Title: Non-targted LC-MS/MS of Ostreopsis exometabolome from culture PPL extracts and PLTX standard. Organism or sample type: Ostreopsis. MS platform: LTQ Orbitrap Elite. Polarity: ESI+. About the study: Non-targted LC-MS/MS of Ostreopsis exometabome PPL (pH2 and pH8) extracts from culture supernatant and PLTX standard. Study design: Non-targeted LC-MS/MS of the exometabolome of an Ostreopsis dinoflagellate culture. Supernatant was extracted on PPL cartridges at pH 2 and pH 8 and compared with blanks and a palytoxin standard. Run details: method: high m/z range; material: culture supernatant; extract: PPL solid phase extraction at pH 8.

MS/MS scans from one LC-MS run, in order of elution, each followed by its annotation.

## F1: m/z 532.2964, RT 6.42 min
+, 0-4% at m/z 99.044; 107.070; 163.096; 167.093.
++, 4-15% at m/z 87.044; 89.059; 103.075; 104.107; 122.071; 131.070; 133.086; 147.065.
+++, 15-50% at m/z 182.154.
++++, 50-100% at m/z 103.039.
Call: Ion formula C22H46NO13+; adduct and structure open. Class: Carboxylic acids and derivatives. (p = 0.98).
Annotated peaks: 182.154 C11H20NO+ | 147.065 C6H11O4+ | 133.086 C6H13O3+ | 131.070 C6H11O3+ | 103.075 C5H11O2+ | 103.039 C4H7O3+ | 89.059 C4H9O2+ | 87.044 C4H7O2+

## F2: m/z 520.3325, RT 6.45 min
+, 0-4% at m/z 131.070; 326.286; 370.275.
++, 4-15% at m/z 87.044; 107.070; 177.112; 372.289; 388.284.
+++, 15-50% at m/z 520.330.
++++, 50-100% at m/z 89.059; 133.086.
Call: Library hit: undecaethylene glycol; C22H46O12; [M+NH4]+; C(O)COCCOCCOCCOCCOCCOCCOCCOCCOCCOCCO. Isomers are not excluded. (Organooxygen compounds).
Annotated peaks: 520.330 C22H50NO12+ precursor | 177.112 C8H17O4+ (piece *CCOCCOCCOCCO) | 133.086 C6H13O3+ (piece *CCOCCOCCO) | 131.070 C6H11O3+ | 89.059 C4H9O2+ (piece *CCOCCO) | 87.044 C4H7O2+

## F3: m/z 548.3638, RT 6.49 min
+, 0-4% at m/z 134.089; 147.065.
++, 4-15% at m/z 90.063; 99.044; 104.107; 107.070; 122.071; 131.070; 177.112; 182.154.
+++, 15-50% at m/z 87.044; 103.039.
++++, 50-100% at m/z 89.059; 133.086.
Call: C24H54NO12+; most likely C24H50O12 as [M+NH4]+. No structure assigned. Class: Organooxygen compounds. (p = 0.93).
Annotated peaks: 182.154 C11H20NO+ | 177.112 C8H17O4+ | 133.086 C6H13O3+ | 131.070 C6H11O3+ | 107.070 C4H11O3+ | 103.039 C4H7O3+ | 99.044 C5H7O2+ | 89.059 C4H9O2+ | 87.044 C4H7O2+

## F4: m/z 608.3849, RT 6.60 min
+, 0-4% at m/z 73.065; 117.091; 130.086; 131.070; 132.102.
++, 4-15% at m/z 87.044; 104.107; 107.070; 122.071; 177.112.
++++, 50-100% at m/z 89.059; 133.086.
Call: Ion formula C26H58NO14+; adduct and structure open. Class: Organooxygen compounds. (p = 0.99).
Annotated peaks: 177.112 C8H17O4+ | 133.086 C6H13O3+ | 107.070 C4H11O3+ | 89.059 C4H9O2+ | 87.044 C4H7O2+

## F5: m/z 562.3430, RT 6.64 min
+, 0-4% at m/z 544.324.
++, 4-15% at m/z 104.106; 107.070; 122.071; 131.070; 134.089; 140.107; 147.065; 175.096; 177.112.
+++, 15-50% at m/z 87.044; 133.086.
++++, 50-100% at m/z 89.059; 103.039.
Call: C24H52NO13+; most likely C24H48O13 as [M+NH4]+. No structure assigned. Class: Carboxylic acids and derivatives. (p = 0.98).
Ranked candidates for C24H48O13 [M+NH4]+: 0.19 CCOC(=O)COCCOCCOCCOCCOCCOCCOCCOCCOCCOCCO (in silico) | 0.03 COC(=O)CCOCCOCCOCCOCCOCCOCCOCCOCCOCCOCCO | 0.78 not listed
Annotated peaks: 177.112 C8H17O4+ | 175.096 C8H15O4+ | 147.065 C6H11O4+ | 133.086 C6H13O3+ | 131.070 C6H11O3+ | 107.070 C4H11O3+ | 103.039 C4H7O3+ | 89.059 C4H9O2+ | 87.044 C4H7O2+

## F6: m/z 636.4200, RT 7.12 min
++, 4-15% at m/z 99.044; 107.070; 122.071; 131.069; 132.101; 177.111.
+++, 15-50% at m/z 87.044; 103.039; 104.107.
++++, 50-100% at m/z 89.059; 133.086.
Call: Ion formula C28H62NO14+; adduct and structure open. Class: Organooxygen compounds. (p = 0.95).
Annotated peaks: 177.111 C8H17O4+ | 133.086 C6H13O3+ | 131.069 C6H11O3+ | 107.070 C4H11O3+ | 103.039 C4H7O3+ | 99.044 C5H7O2+ | 89.059 C4H9O2+ | 87.044 C4H7O2+

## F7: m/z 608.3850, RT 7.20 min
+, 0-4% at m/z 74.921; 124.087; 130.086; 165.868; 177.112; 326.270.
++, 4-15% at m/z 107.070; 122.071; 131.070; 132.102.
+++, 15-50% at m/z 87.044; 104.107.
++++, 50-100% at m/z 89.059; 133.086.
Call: Ion formula C26H58NO14+; adduct and structure open. Class: Organooxygen compounds. (p = 0.99).
Annotated peaks: 133.086 C6H13O3+ | 131.070 C6H11O3+ | 107.070 C4H11O3+ | 89.059 C4H9O2+ | 87.044 C4H7O2+

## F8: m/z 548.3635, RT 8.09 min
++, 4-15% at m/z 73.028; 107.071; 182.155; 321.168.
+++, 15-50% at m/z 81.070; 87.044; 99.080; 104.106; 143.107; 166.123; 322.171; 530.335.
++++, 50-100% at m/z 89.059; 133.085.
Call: Ion formula C24H54NO12+; adduct and structure open. (p = 0.97).
Annotated peaks: 182.155 C11H20NO+ | 166.123 C10H16NO+ | 143.107 C8H15O2+ | 133.085 C6H13O3+ | 107.071 C4H11O3+ | 99.080 C6H11O+ | 89.059 C4H9O2+ | 87.044 C4H7O2+ | 81.070 C6H9+ | 73.028 C3H5O2+

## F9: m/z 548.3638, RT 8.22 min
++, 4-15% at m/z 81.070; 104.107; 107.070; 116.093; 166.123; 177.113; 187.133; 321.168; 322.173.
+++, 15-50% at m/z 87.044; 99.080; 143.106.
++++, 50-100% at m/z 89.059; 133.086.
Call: C24H54NO12+; most likely C24H50O12 as [M+NH4]+. No structure assigned. Class: Organooxygen compounds. (p = 0.92).
Ranked candidates for C24H50O12 [M+NH4]+: 0.11 CCC(COCCOCCOCCO)(COCCOCCOCCO)COCCOCCOCCO | 0.05 CCC(O)COCCOCCOCCOCCOCCOCCOCCOCCOCCOCCO | 0.04 OCCOCCOCCOCCOCCOCCCCC(O)COCCOCCOCCOCCO (in silico) | 0.03 OCCOCCOCCOCCOCCOCCCCOCCOCCOCCOCCOCCO (in silico) | 0.77 not listed
Annotated peaks: 187.133 C10H19O3+ | 166.123 C10H16NO+ | 143.106 C8H15O2+ | 133.086 C6H13O3+ | 107.070 C4H11O3+ | 99.080 C6H11O+ | 89.059 C4H9O2+ | 87.044 C4H7O2+ | 81.070 C6H9+

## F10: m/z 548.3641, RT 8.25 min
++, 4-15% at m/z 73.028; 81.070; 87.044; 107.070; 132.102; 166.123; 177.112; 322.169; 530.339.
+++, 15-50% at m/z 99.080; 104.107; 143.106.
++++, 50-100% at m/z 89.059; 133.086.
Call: C24H54NO12+; most likely C24H50O12 as [M+NH4]+. No structure assigned. Class: Organooxygen compounds. (p = 0.92).
Ranked candidates for C24H50O12 [M+NH4]+: 0.11 CCC(COCCOCCOCCO)(COCCOCCOCCO)COCCOCCOCCO | 0.05 CCC(O)COCCOCCOCCOCCOCCOCCOCCOCCOCCOCCO | 0.04 OCCOCCOCCOCCOCCOCCCCC(O)COCCOCCOCCOCCO (in silico) | 0.03 OCCOCCOCCOCCOCCOCCCCOCCOCCOCCOCCOCCO (in silico) | 0.77 not listed
Annotated peaks: 177.112 C8H17O4+ | 166.123 C10H16NO+ | 143.106 C8H15O2+ | 133.086 C6H13O3+ | 107.070 C4H11O3+ | 99.080 C6H11O+ | 89.059 C4H9O2+ | 87.044 C4H7O2+ | 81.070 C6H9+ | 73.028 C3H5O2+

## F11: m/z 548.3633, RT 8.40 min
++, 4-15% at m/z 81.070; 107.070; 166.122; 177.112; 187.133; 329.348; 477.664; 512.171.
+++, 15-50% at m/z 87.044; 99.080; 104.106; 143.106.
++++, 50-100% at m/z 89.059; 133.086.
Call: C24H54NO12+; most likely C24H50O12 as [M+NH4]+. No structure assigned. Class: Organooxygen compounds. (p = 0.94).
Annotated peaks: 187.133 C10H19O3+ | 177.112 C8H17O4+ | 166.122 C10H16NO+ | 143.106 C8H15O2+ | 133.086 C6H13O3+ | 107.070 C4H11O3+ | 99.080 C6H11O+ | 89.059 C4H9O2+ | 87.044 C4H7O2+ | 81.070 C6H9+

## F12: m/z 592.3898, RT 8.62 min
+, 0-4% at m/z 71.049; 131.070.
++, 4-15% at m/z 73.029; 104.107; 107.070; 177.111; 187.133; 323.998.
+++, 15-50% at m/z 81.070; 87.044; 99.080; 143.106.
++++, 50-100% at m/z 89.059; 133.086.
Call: C26H58NO13+; most likely C26H54O13 as [M+NH4]+. No structure assigned. Class: Organooxygen compounds. (p = 0.95).
Annotated peaks: 187.133 C10H19O3+ | 177.111 C8H17O4+ | 143.106 C8H15O2+ | 133.086 C6H13O3+ | 107.070 C4H11O3+ | 99.080 C6H11O+ | 89.059 C4H9O2+ | 87.044 C4H7O2+ | 81.070 C6H9+ | 73.029 C3H5O2+

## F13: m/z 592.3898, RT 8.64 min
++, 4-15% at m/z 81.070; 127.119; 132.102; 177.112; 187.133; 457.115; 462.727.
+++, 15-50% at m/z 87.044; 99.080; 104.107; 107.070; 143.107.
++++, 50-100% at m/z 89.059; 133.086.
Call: Ion formula C26H58NO13+; adduct and structure open. Class: Organooxygen compounds. (p = 0.99).
Annotated peaks: 187.133 C10H19O3+ | 177.112 C8H17O4+ | 143.107 C8H15O2+ | 133.086 C6H13O3+ | 107.070 C4H11O3+ | 99.080 C6H11O+ | 89.059 C4H9O2+ | 87.044 C4H7O2+ | 81.070 C6H9+

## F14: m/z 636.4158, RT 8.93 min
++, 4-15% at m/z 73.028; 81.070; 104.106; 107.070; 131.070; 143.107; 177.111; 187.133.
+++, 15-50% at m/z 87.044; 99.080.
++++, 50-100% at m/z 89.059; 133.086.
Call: C28H62NO14+; most likely C28H58O14 as [M+NH4]+. No structure assigned. (p = 0.97).
Annotated peaks: 187.133 C10H19O3+ | 177.111 C8H17O4+ | 143.107 C8H15O2+ | 133.086 C6H13O3+ | 131.070 C6H11O3+ | 107.070 C4H11O3+ | 99.080 C6H11O+ | 89.059 C4H9O2+ | 87.044 C4H7O2+ | 81.070 C6H9+ | 73.028 C3H5O2+

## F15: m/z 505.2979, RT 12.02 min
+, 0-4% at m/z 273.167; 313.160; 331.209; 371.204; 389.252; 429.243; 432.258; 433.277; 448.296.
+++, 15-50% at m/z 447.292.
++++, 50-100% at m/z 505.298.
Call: C23H46NaO10+; most likely C23H46O10 as [M+Na]+. No structure assigned. (p = 0.97).
Ranked candidates for C23H46O10 [M+Na]+: 0.12 CC(O)COC(C)COC(C)COC(C)COC(C)COC(C)COC(C)COCC(=O)O (in silico) | 0.07 CC(CO)OCC(C)OCC(C)OCC(C)OCC(C)OCC(C)OCC(C)OCC(=O)O (in silico) | 0.81 not listed
Annotated peaks: 505.298 C23H46NaO10+ precursor | 371.204 C17H32NaO7+ | 273.167 C12H26NaO5+

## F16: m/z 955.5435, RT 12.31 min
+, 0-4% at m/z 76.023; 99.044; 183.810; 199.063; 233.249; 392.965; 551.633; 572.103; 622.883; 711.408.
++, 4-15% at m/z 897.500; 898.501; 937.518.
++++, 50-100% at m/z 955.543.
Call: No annotation.

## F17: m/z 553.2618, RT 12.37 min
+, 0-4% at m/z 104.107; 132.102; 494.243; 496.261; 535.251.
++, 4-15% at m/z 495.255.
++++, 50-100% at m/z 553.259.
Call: C26H42NaO11+; most likely C26H42O11 as [M+Na]+. No structure assigned. (p = 0.94).
Annotated peaks: 553.259 C26H42NaO11+ precursor | 535.251 C26H40NaO10+ (H2O lost) | 495.255 C24H40NaO9+ (C2H2O2 lost)

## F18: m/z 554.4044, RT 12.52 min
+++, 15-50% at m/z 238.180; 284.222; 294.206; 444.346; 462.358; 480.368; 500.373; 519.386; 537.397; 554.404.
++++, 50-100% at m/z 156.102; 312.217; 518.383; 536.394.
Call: Ion formula C31H56NO7+; adduct and structure open. (p = 0.91).
Annotated peaks: 554.404 C31H56NO7+ precursor | 536.394 C31H54NO6+ (H2O lost) | 518.383 C31H52NO5+ (2 H2O lost) | 500.373 C31H50NO4+ (3 H2O lost) | 480.368 C28H50NO5+ (C3H6O2 lost) | 462.358 C28H48NO4+ (C3H8O3 lost) | 444.346 C28H46NO3+ | 312.217 C17H30NO4+ | 294.206 C17H28NO3+ | 284.222 C16H30NO3+ | 238.180 C14H24NO2+ | 156.102 C8H14NO2+

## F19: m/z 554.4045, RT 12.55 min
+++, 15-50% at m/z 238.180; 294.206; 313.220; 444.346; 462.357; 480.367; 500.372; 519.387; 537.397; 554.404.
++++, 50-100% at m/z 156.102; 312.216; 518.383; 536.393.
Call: Ion formula C31H56NO7+; adduct and structure open. (p = 0.91).
Annotated peaks: 554.404 C31H56NO7+ precursor | 536.393 C31H54NO6+ (H2O lost) | 518.383 C31H52NO5+ (2 H2O lost) | 500.372 C31H50NO4+ (3 H2O lost) | 480.367 C28H50NO5+ (C3H6O2 lost) | 462.357 C28H48NO4+ (C3H8O3 lost) | 444.346 C28H46NO3+ | 312.216 C17H30NO4+ | 294.206 C17H28NO3+ | 238.180 C14H24NO2+ | 156.102 C8H14NO2+

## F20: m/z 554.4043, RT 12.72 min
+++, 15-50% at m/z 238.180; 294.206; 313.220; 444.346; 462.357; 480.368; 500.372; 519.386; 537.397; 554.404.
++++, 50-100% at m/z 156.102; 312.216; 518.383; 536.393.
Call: Ion formula C31H56NO7+; adduct and structure open. (p = 0.91).
Annotated peaks: 554.404 C31H56NO7+ precursor | 536.393 C31H54NO6+ (H2O lost) | 518.383 C31H52NO5+ (2 H2O lost) | 500.372 C31H50NO4+ (3 H2O lost) | 480.368 C28H50NO5+ (C3H6O2 lost) | 462.357 C28H48NO4+ (C3H8O3 lost) | 444.346 C28H46NO3+ | 312.216 C17H30NO4+ | 294.206 C17H28NO3+ | 238.180 C14H24NO2+ | 156.102 C8H14NO2+

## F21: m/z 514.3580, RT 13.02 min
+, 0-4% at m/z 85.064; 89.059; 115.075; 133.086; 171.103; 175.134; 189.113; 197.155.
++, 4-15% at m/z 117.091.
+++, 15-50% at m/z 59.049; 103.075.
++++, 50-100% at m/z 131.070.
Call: C24H52NO10+; most likely C24H48O10 as [M+NH4]+. No structure assigned. (p = 0.98).
Ranked candidates for C24H48O10 [M+NH4]+: 0.16 CC(O)COC(C)COC(C)COC(C)COC(C)COC(C)COC(C)COC(C)C(=O)O (in silico) | 0.08 CC(O)COC(C)COC(C)COC(C)C(=O)OC(C)COC(C)COC(C)COC(C)CO | 0.04 CC(O)COC(C)COC(C)COC(C)COC(C)COC(C)COC(C)COCCC(=O)O | 0.72 not listed
Annotated peaks: 131.070 C6H11O3+ | 117.091 C6H13O2+ | 103.075 C5H11O2+ | 59.049 C3H7O+

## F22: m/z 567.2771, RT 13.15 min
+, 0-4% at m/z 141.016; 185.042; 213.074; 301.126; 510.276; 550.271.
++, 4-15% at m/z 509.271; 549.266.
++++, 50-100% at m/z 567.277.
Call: C27H44NaO11+; most likely C27H44O11 as [M+Na]+. No structure assigned. Class: Steroids and steroid derivatives. (p = 0.95).
Ranked candidates for C27H44O11 [M+Na]+: 0.10 CC12CCC(C3(O)OC(C(=O)O)C(O)C(O)C3O)CC1CCC1C2C(O)CC2(C)C1CCC2(O)C(O)CO | 0.90 not listed
Annotated peaks: 567.277 C27H44NaO11+ precursor | 549.266 C27H42NaO10+ (H2O lost) | 213.074 C8H14NaO5+ | 185.042 C6H10NaO5+ | 141.016 C4H6NaO4+

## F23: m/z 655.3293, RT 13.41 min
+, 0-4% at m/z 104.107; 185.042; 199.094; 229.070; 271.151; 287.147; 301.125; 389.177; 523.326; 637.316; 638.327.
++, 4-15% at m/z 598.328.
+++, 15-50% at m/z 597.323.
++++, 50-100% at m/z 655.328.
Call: C31H52NaO13+; most likely C31H52O13 as [M+Na]+. No structure assigned. (p = 0.98).
Annotated peaks: 655.328 C31H52NaO13+ precursor | 637.316 C31H50NaO12+ (H2O lost) | 389.177 C16H30NaO9+ | 301.125 C12H22NaO7+ | 287.147 C12H24NaO6+ | 271.151 C12H24NaO5+ | 229.070 C10H13O6+ | 199.094 C8H16NaO4+ | 185.042 C6H10NaO5+

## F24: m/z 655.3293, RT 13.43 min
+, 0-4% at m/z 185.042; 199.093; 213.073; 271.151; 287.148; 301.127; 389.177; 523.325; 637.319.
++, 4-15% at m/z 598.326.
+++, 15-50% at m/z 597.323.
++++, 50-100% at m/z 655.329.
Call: C31H52NaO13+; most likely C31H52O13 as [M+Na]+. No structure assigned. (p = 0.98).
Annotated peaks: 655.329 C31H52NaO13+ precursor | 637.319 C31H50NaO12+ (H2O lost) | 389.177 C16H30NaO9+ | 301.127 C14H21O7+ | 287.148 C14H23O6+ | 271.151 C12H24NaO5+ | 213.073 C8H14NaO5+ | 199.093 C8H16NaO4+ | 185.042 C6H10NaO5+

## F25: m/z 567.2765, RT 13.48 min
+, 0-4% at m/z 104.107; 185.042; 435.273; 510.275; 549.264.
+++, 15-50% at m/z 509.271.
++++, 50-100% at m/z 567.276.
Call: C27H44NaO11+; most likely C27H44O11 as [M+Na]+. No structure assigned. Class: Steroids and steroid derivatives. (p = 0.92).
Ranked candidates for C27H44O11 [M+Na]+: 0.10 CC12CCC(C3(O)OC(C(=O)O)C(O)C(O)C3O)CC1CCC1C2C(O)CC2(C)C1CCC2(O)C(O)CO | 0.90 not listed
Annotated peaks: 567.276 C27H44NaO11+ precursor | 549.264 C27H42NaO10+ (H2O lost) | 509.271 C25H42NaO9+ (C2H2O2 lost) | 185.042 C6H10NaO5+

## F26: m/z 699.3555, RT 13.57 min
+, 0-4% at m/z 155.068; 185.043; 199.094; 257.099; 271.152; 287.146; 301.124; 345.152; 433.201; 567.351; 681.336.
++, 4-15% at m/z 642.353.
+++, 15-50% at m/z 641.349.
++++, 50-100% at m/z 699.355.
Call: C33H56NaO14+; most likely C33H56O14 as [M+Na]+. No structure assigned. (p = 0.92).
Annotated peaks: 699.355 C33H56NaO14+ precursor | 345.152 C14H26NaO8+ | 301.124 C12H22NaO7+ | 287.146 C12H24NaO6+ | 271.152 C12H24NaO5+ | 257.099 C10H18NaO6+ | 199.094 C8H16NaO4+ | 155.068 C6H12NaO3+

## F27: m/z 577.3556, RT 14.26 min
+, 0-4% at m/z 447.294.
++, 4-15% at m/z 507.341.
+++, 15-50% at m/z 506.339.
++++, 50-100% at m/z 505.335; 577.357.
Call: C27H54NaO11+; most likely C27H54O11 as [M+Na]+. No structure assigned. Class: Organooxygen compounds. Another ion of the same compound would help confirm this. (p = 0.91)

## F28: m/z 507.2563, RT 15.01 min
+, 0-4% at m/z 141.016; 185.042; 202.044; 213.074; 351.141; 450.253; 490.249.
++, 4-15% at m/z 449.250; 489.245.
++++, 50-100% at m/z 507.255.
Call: C25H40NaO9+; most likely C25H40O9 as [M+Na]+. No structure assigned. (p = 0.91).
Annotated peaks: 507.255 C25H40NaO9+ precursor | 489.245 C25H38NaO8+ (H2O lost) | 449.250 C23H38NaO7+ (C2H2O2 lost) | 351.141 C16H24NaO7+ | 213.074 C8H14NaO5+ | 185.042 C6H10NaO5+ | 141.016 C4H6NaO4+

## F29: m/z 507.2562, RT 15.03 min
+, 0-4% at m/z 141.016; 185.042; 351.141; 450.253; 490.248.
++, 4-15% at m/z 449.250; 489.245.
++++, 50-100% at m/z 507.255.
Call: C25H40NaO9+; most likely C25H40O9 as [M+Na]+. No structure assigned. (p = 0.91).
Annotated peaks: 507.255 C25H40NaO9+ precursor | 489.245 C25H38NaO8+ (H2O lost) | 449.250 C23H38NaO7+ (C2H2O2 lost) | 351.141 C16H24NaO7+ | 185.042 C6H10NaO5+ | 141.016 C4H6NaO4+

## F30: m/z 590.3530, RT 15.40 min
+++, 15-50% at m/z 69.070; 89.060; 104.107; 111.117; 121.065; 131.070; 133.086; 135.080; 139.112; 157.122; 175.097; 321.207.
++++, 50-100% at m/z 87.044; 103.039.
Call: Ion formula C29H52NO11+; adduct and structure open. (p = 0.99).
Annotated peaks: 321.207 C19H29O4+ | 175.097 C8H15O4+ | 157.122 C9H17O2+ | 139.112 C9H15O+ | 135.080 C9H11O+ | 133.086 C6H13O3+ | 131.070 C6H11O3+ | 121.065 C8H9O+ | 111.117 C8H15+ | 103.039 C4H7O3+ | 89.060 C4H9O2+ | 87.044 C4H7O2+ | 69.070 C5H9+

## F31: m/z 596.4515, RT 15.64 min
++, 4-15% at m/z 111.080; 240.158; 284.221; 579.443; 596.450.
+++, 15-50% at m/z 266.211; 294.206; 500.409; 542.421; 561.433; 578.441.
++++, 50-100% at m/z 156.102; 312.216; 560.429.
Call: C34H62NO7+; most likely C34H61NO7 as [M+H]+. No structure assigned. (p = 0.75).
Annotated peaks: 596.450 C34H62NO7+ precursor | 578.441 C34H60NO6+ (H2O lost) | 560.429 C34H58NO5+ (2 H2O lost) | 542.421 C34H56NO4+ (3 H2O lost) | 500.409 C32H54NO3+ (C2H8O4 lost) | 312.216 C17H30NO4+ | 294.206 C17H28NO3+ | 284.221 C16H30NO3+ | 266.211 C16H28NO2+ | 240.158 C13H22NO3+ | 156.102 C8H14NO2+ | 111.080 C7H11O+

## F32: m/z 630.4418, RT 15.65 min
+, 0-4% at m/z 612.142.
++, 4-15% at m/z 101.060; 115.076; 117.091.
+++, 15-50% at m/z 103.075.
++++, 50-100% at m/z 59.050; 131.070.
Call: C30H64NO12+; most likely C30H60O12 as [M+NH4]+. No structure assigned. (p = 0.96).
Ranked candidates for C30H60O12 [M+NH4]+: 0.11 CC(O)COC(C)COC(C)COC(C)COC(C)COC(C)COC(C)COC(C)COC(C)COC(C)C(=O)O (in silico) | 0.04 CC(O)COC(C)COC(C)COC(C)COC(C)COC(C)COC(C)COC(C)COC(C)COCCC(=O)O | 0.85 not listed
Annotated peaks: 131.070 C6H11O3+ | 117.091 C6H13O2+ | 115.076 C6H11O2+ | 103.075 C5H11O2+ | 101.060 C5H9O2+ | 59.050 C3H7O+

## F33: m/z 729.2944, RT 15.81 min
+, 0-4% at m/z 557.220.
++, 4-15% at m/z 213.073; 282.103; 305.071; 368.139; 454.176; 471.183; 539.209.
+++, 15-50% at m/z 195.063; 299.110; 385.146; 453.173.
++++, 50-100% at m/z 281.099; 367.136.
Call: C32H50NaO17+; most likely C32H50O17 as [M+Na]+. No structure assigned. Class: Carboxylic acids and derivatives. (p = 1.00).
Ranked candidates for C32H50O17 [M+Na]+: 0.23 CC(O)CC(=O)OC(C)CC(=O)OC(C)CC(=O)OC(C)CC(=O)OC(C)CC(=O)OC(C)CC(=O)OC(C)CC(=O)OC(C)CC(=O)O (in silico) | 0.77 not listed
Annotated peaks: 385.146 C16H26NaO9+ | 367.136 C16H24NaO8+ | 305.071 C8H17O12+ | 299.110 C12H20NaO7+ | 281.099 C12H18NaO6+ | 213.073 C8H14NaO5+ | 195.063 C8H12NaO4+
